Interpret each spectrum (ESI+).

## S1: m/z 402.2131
data = {202.107: (100, "C9H16NO4+"), 402.212: (57, "C19H32NO8+ precursor"), 123.117: (31, "C9H15+"), 145.050: (19, "C6H9O4+"), 203.110: 15, 228.125: 4}
ID: Likely formula C19H31NO8 ([M+H]+, ion C19H32NO8+). Likely class: Carboxylic acids and derivatives. Estimated probability 0.98. Retention time: 101 s.
Possible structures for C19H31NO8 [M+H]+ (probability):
- CC1(C)CC(OC(=O)CCC(=O)O)CC(C)(C)N1CCOC(=O)CCC(=O)O (in silico), p=0.22
- something else, p=0.78

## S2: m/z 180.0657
data = {105.034: (100, "C7H5O+ benzoyl"), 56.965: 27, 140.068: 22, 97.991: 20, 120.044: (11, "C7H6NO+ (*NC(=O)c1ccccc1)"), 116.002: 8, 139.982: 7, 98.984: 7, 106.037: 5}
ID: [M+H]+ of C9H9NO3: Hippuric acid, O=C(O)CNC(=O)c1ccccc1. Likely class: Benzene and substituted derivatives. Estimated probability 0.94. Retention time: 101 s.
Possible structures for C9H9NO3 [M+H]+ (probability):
- Hippuric acid, O=C(O)CNC(=O)c1ccccc1, p=0.94
- something else, p=0.06

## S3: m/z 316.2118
data = {102.091: (100, "C5H12NO+"), 316.212: (63, "C16H30NO5+ precursor"), 123.117: (20, "C9H15+"), 62.061: (5, "C2H8NO+"), 86.097: (5, "C5H12N+"), 103.095: 5, 81.070: (5, "C6H9+")}
ID: Likely formula C16H29NO5 ([M+H]+, ion C16H30NO5+). Likely class: Fatty Acyls. Estimated probability 0.91. Retention time: 101 s.
Possible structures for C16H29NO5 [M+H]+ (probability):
- COC(=O)CCC(=O)OCCN1C(C)(C)CC(O)CC1(C)C, p=0.11
- CC1(C)CC(OC(=O)CCCC(=O)O)CC(C)(C)N1CCO (in silico), p=0.03
- COC(=O)CCC(=O)OC1CC(C)(C)N(CCO)C(C)(C)C1 (in silico), p=0.03
- something else, p=0.83

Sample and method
Organism: Rattus norvegicus
MS platform: Q Exactive
Preparation in this study: Thermo Q Exactive, C18 reversed-phase UHPLC, positive polarity LC-MS/MS, 5 uL injection.
Sample: material: plasma; method: C18 RP-UHPLC, Q Exactive, positive mode
